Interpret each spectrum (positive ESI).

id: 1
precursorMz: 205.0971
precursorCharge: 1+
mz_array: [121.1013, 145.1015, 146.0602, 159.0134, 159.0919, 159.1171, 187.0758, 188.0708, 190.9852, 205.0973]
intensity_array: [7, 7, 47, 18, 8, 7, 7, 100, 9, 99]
ann: ["C9H13+", null, "C9H8NO+", null, "C10H11N2+", null, null, "C11H10NO2+", null, "precursor"]
-> Ion C11H13N2O2+, likely [M+H]+ of C11H12N2O2; structure open. (p = 0.85). Retention time: 9.9 min.
Structure candidates for C11H12N2O2 [M+H]+, most likely first: Tryptophan, NC(Cc1c[nH]c2ccccc12)C(=O)O (26%); 2-(1H-indol-3-ylmethylamino)acetic acid, O=C(O)CNCc1c[nH]c2ccccc12 (5%); something else (69%)

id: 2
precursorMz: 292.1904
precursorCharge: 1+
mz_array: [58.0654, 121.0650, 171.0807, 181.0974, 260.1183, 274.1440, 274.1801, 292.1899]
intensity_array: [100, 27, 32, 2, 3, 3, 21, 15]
ann: ["C3H8N+", "C8H9O+", null, null, null, null, "C17H24NO2+", "precursor"]
-> Best ion formula, uncertain: C17H26NO3+. Likely class: Phenol ethers. (p = 0.54). Retention time: 9.9 min.
Structure candidates for C17H25NO3 [M+H]+, most likely first: COc1ccc(C(CN(C)C)C2(O)CCC(=O)CC2)cc1 (10%); COc1ccc(C(CN(C)C)C2(O)C=CCC(O)C2)cc1 (5%); COc1ccc(C(CN(C)C)C2(O)CCCCC2=O)cc1 (4%); something else (81%)

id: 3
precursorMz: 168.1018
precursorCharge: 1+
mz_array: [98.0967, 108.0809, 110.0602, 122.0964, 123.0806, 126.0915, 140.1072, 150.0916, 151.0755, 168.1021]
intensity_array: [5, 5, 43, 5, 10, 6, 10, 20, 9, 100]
ann: ["C6H12N+", "C7H10N+", "C6H8NO+", "C8H12N+", "C8H11O+", "C7H12NO+", "C8H14NO+", "C9H12NO+", "C9H11O2+", "precursor"]
-> Composition C9H14NO2+; not identified further. (p = 0.98). Retention time: 9.9 min.

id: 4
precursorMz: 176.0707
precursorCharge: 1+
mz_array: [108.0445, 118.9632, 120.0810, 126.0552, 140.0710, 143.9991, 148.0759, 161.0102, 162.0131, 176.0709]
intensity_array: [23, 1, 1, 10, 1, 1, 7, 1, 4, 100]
ann: ["C6H6NO+", null, "C8H10N+", "C6H8NO2+", null, null, "C9H10NO+", null, null, "precursor"]
-> Composition C10H10NO2+; not identified further. (p = 0.99). Retention time: 10.0 min.

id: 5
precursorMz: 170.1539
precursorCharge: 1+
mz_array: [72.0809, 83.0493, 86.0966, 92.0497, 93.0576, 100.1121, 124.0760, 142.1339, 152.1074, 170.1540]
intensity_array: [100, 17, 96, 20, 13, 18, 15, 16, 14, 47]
ann: ["C4H10N+", "C5H7O+", "C5H12N+", null, null, "C6H14N+", null, null, null, "precursor"]
-> Composition C10H20NO+; not identified further. (p = 1.00). Retention time: 10.1 min.
Structure candidates for C10H19NO [M+H]+, most likely first: CC=C(C)C(=O)NCC(C)CC (in silico) (5%); 3-methyl-N-(3-methylbutyl)but-2-enamide, CC(C)=CC(=O)NCCC(C)C (4%); CCC(C)CNC(=O)C=C(C)C (in silico) (4%); something else (87%)

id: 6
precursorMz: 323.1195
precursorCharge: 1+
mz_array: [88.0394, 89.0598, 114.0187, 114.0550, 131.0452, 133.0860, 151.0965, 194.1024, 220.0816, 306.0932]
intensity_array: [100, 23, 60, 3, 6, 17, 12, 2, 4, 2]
ann: ["C3H6NO2+", "C4H9O2+", "C4H4NO3+", null, "C4H7N2O3+", "C6H13O3+", "C6H15O4+", null, "C8H14NO6+", null]
-> Level 4: C10H19N4O8+. Retention time: 10.2 min.

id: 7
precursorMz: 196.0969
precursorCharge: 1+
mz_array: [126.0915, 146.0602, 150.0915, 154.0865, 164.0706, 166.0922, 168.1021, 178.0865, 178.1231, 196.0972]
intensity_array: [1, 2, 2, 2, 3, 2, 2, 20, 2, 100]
ann: ["C7H12NO+", "C9H8NO+", "C9H12NO+", "C8H12NO2+", "C9H10NO2+", null, "C9H14NO2+", "C10H12NO2+", null, "precursor"]
-> Composition C10H14NO3+; not identified further. (p = 1.00). Retention time: 10.3 min.

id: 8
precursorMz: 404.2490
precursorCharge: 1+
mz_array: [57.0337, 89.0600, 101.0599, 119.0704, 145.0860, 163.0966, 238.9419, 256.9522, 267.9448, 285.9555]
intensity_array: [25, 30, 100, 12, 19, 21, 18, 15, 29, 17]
ann: ["C3H5O+", "C4H9O2+", "C5H9O2+", "C5H11O3+", "C7H13O3+", "C7H15O4+", null, null, null, null]
-> Ion C16H38NO10+, likely [M+NH4]+ of C16H34O10; structure open. (p = 0.96). Retention time: 10.3 min.
Structure candidates for C16H34O10 [M+NH4]+, most likely first: OCCOCC(COCCOCC(COCCO)OCCO)OCCO (14%); OCCOCCOCC(O)COCCOCC(O)COCCOCCO (in silico) (6%); OCCOCC(COCCO)OCCOC(COCCO)COCCO (in silico) (5%); something else (75%)

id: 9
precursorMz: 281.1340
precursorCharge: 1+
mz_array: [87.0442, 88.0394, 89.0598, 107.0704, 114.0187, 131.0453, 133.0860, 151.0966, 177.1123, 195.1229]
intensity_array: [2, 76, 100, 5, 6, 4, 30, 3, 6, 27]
ann: [null, "C3H6NO2+", "C4H9O2+", "C4H11O3+", "C4H4NO3+", null, "C6H13O3+", null, "C8H17O4+", "C8H19O5+"]
-> Ion C10H21N2O7+, likely [M+H]+ of C10H20N2O7; structure open. Likely class: Carboxylic acids and derivatives. (p = 0.94). Retention time: 10.4 min.
Structure candidates for C10H20N2O7 [M+H]+, most likely first: 2-[2-[2-(2-carbamoyloxyethoxy)ethoxy]ethoxy]ethyl carbamate, NC(=O)OCCOCCOCCOCCOC(N)=O (35%); NC(=O)NC(=O)OCCOCCOCCOCCO (in silico) (12%); something else (53%)

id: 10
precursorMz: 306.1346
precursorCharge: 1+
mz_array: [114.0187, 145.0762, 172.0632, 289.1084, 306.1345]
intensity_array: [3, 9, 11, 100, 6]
ann: [null, "C9H9N2+", "C10H8N2O+•", "C17H13N4O+", "precursor"]
-> Ion C17H16N5O+, likely [M+H]+ of C17H15N5O; structure open. (p = 0.95). Retention time: 10.4 min.

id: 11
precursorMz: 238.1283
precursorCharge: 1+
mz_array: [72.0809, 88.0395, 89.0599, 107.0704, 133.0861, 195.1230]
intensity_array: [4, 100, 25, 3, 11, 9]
ann: [null, "C3H6NO2+", "C4H9O2+", null, "C6H13O3+", "C8H19O5+"]
-> Composition C9H20NO6+; not identified further. (p = 1.00). Retention time: 10.4 min.

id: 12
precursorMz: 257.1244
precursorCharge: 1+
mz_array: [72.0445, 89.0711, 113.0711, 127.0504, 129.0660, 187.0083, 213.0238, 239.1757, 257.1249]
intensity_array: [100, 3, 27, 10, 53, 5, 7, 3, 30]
ann: ["C3H6NO+", null, "C5H9N2O+", "C5H7N2O2+", "C5H9N2O2+", null, null, null, "precursor"]
-> Composition C10H17N4O4+; not identified further. (p = 0.99). Retention time: 10.5 min.

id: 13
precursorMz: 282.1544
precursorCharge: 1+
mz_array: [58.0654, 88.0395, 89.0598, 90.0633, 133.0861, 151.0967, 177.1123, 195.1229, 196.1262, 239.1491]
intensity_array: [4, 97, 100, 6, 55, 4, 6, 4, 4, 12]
ann: ["C3H8N+", "C3H6NO2+", "C4H9O2+", null, "C6H13O3+", "C6H15O4+", "C8H17O4+", "C8H19O5+", null, "C10H23O6+"]
-> Composition C11H24NO7+; not identified further. (p = 1.00). Retention time: 10.5 min.

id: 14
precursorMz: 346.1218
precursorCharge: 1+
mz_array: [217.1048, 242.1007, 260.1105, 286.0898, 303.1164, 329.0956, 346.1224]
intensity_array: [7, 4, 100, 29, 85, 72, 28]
ann: ["C14H17S+", null, "C15H18NOS+", "C16H16NO2S+", "C16H19N2O2S+", "C17H17N2O3S+", "precursor"]
-> Ion C17H20N3O3S+; neutral C17H19N3O3S, RDBE 10; structure open. Retention time: 10.6 min.

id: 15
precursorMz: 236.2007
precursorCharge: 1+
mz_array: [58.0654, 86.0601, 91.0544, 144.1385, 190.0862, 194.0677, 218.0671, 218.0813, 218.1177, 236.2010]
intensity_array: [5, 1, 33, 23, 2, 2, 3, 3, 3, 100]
ann: ["C3H8N+", "C4H8NO+", "C7H7+", "C8H18NO+", null, null, null, null, null, "precursor"]
-> Composition C15H26NO+; not identified further. Likely class: Benzene and substituted derivatives. (p = 0.99). Retention time: 10.6 min.
Structure candidates for C15H26NO [M]+, most likely first: C[N+](C)(CCCCCCO)Cc1ccccc1 (in silico) (13%); something else (87%)

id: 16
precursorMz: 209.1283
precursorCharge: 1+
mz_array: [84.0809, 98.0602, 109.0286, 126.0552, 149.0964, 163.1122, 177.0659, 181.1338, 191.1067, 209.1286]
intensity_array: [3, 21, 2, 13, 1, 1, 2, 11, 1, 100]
ann: ["C5H10N+", "C5H8NO+", "C6H5O2+", "C6H8NO2+", "C10H13O+", null, null, "C10H17N2O+", null, "precursor"]
-> Composition C11H17N2O2+; not identified further. (p = 0.93). Retention time: 10.7 min.

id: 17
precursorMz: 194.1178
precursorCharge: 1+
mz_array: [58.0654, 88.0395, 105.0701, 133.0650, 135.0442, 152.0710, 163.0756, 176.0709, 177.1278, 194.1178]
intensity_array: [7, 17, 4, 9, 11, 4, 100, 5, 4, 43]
ann: ["C3H8N+", "C3H6NO2+", "C8H9+", "C9H9O+", "C8H7O2+ methylenedioxybenzyl or methoxybenzoyl", "C8H10NO2+", "C10H11O2+", null, null, "precursor"]
-> Best structure, with high confidence: 3,4-Methylenedioxy-N-methylamphetamine (MDMA), CNC(C)Cc1ccc2c(c1)OCO2 (C11H15NO2, [M+H]+). (p = 0.97). Retention time: 10.7 min.
Structure candidates for C11H15NO2 [M+H]+, most likely first: 3,4-Methylenedioxy-N-methylamphetamine (MDMA), CNC(C)Cc1ccc2c(c1)OCO2 (97%); something else (3%)

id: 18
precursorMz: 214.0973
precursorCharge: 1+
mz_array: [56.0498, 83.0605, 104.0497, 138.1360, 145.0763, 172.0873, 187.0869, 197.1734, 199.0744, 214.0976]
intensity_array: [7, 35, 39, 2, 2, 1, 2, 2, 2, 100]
ann: ["C3H6N+", "C4H7N2+", "C7H6N+", null, null, null, "C11H11N2O+", null, null, "precursor"]
-> Composition C12H12N3O+; not identified further. (p = 0.99). Retention time: 10.8 min.
Structure candidates for C12H13N3O2 [M+H-H2O]+, most likely first: 4-Formylaminoantipyrine, Cc1c(NC=O)c(=O)n(-c2ccccc2)n1C (30%); something else (70%)

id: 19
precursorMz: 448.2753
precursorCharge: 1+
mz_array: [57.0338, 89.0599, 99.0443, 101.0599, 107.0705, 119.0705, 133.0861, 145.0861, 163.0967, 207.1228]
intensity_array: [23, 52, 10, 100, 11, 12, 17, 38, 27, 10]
ann: ["C3H5O+", "C4H9O2+", "C5H7O2+", "C5H9O2+", "C4H11O3+", "C5H11O3+", "C6H13O3+", "C7H13O3+", "C7H15O4+", "C9H19O5+"]
-> Ion C18H42NO11+, likely [M+NH4]+ of C18H38O11; structure open. (p = 0.99). Retention time: 10.8 min.

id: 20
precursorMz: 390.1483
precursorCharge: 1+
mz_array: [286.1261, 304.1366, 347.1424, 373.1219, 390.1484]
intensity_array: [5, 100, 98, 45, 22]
ann: ["C17H20NOS+", "C17H22NO2S+", "C18H23N2O3S+", "C19H21N2O4S+", "precursor"]
-> Formula C19H23N3O4S ([M+H]+), rings plus double bonds: 10. No structure assigned. Retention time: 11.0 min.

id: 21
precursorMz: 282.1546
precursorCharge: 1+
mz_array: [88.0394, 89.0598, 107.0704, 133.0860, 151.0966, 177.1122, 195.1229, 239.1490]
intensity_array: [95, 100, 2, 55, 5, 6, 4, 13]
ann: ["C3H6NO2+", "C4H9O2+", null, "C6H13O3+", "C6H15O4+", "C8H17O4+", null, "C10H23O6+"]
-> Composition C11H24NO7+; not identified further. Likely class: Carboxylic acids and derivatives. (p = 1.00). Retention time: 11.0 min.

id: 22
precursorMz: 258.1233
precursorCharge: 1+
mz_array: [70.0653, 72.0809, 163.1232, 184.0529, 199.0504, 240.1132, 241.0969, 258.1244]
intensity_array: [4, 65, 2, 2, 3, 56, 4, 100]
ann: ["C4H8N+", "C4H10N+", null, null, "C11H7N2O2+", "C14H14N3O+", "C14H13N2O2+", "precursor"]
-> Ion C14H16N3O2+, likely [M+H]+ of C14H15N3O2; structure open. (p = 0.93). Retention time: 11.0 min.

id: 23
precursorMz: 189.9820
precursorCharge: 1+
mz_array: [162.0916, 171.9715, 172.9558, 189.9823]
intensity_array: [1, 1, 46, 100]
ann: [null, null, "C7H3Cl2O+", "precursor"]
-> Composition C7H6Cl2NO+; not identified further. (p = 1.00). Retention time: 11.1 min.

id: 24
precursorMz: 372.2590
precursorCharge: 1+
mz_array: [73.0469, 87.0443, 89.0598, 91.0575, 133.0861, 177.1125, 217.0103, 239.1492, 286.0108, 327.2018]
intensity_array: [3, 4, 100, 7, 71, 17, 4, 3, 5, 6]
ann: [null, null, "C4H9O2+", null, "C6H13O3+", "C8H17O4+", null, null, null, "C14H31O8+"]
-> Ion C16H38NO8+, likely [M+NH4]+ of C16H34O8; structure open. (p = 0.95). Retention time: 11.1 min.
Structure candidates for C16H34O8 [M+NH4]+, most likely first: CCOCCOCCOCCOCCOCCOCCOCCO (19%); CC(C)(C)OOCCOCCOCCOCCOCCOCCO (in silico) (9%); something else (72%)

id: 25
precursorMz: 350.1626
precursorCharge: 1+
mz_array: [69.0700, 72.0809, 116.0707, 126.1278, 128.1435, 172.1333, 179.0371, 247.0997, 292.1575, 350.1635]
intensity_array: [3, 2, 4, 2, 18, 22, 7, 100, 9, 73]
ann: [null, null, null, null, "C8H18N+", "C9H18NO2+", "C9H8ClN2+", "C14H16ClN2+", "C16H23ClN3+", "precursor"]
-> Ion C18H25ClN3O2+, likely [M+H]+ of C18H24ClN3O2; structure open. (p = 0.99). Retention time: 11.1 min.
Structure candidates for C18H24ClN3O2 [M+H]+, most likely first: CCN(CCCC(C)Nc1ccnc2cc(Cl)ccc12)CC(=O)O (in silico) (19%); something else (81%)

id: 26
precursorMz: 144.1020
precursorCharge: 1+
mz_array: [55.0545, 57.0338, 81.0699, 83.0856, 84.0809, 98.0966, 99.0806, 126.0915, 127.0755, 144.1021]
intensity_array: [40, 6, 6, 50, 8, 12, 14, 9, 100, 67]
ann: ["C4H7+", "C3H5O+", "C6H9+", "C6H11+", "C5H10N+", "C6H12N+", "C6H11O+", "C7H12NO+", "C7H11O2+", "precursor"]
-> Composition C7H14NO2+; not identified further. (p = 0.95). Retention time: 11.1 min.

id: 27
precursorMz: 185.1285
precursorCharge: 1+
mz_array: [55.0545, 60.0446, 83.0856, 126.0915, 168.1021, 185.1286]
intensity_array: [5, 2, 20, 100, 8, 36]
ann: ["C4H7+", null, "C6H11+", "C7H12NO+", "C9H14NO2+", "precursor"]
-> Composition C9H17N2O2+; not identified further. (p = 0.94). Retention time: 11.2 min.

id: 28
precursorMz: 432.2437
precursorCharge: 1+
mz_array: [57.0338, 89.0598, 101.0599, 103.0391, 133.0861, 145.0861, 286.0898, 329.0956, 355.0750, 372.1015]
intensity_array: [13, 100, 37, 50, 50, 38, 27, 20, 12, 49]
ann: ["C3H5O+", "C4H9O2+", "C5H9O2+", "C4H7O3+", "C6H13O3+", "C7H13O3+", null, null, null, null]
-> Ion C17H38NO11+, likely [M+NH4]+ of C17H34O11; structure open. (p = 0.92). Retention time: 11.3 min.

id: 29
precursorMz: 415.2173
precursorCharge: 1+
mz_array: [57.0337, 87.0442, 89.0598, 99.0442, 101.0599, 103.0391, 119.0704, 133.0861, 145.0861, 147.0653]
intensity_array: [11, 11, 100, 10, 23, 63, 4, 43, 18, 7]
ann: ["C3H5O+", "C4H7O2+", "C4H9O2+", "C5H7O2+", "C5H9O2+", "C4H7O3+", "C5H11O3+", "C6H13O3+", "C7H13O3+", "C6H11O4+"]
-> Ion C17H35O11+, likely [M+H]+ of C17H34O11; structure open. (p = 0.99). Retention time: 11.3 min.

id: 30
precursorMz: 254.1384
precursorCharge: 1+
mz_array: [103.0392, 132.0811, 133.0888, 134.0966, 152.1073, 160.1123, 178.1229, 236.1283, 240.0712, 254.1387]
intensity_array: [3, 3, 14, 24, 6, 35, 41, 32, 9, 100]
ann: ["C4H7O3+", "C9H10N+", "C9H11N+•", "C9H12N+", "C9H14NO+", "C11H14N+", "C11H16NO+", "C13H18NO3+", null, "precursor"]
-> Ion C13H20NO4+, likely [M+H]+ of C13H19NO4; structure open. (p = 0.99). Retention time: 11.3 min.
Structure candidates for C13H19NO4 [M+H]+, most likely first: Cc1cccc(N(CCO)CCOCC(=O)O)c1 (in silico) (12%); something else (88%)

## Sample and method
MS platform: Q Exactive HF
Preparation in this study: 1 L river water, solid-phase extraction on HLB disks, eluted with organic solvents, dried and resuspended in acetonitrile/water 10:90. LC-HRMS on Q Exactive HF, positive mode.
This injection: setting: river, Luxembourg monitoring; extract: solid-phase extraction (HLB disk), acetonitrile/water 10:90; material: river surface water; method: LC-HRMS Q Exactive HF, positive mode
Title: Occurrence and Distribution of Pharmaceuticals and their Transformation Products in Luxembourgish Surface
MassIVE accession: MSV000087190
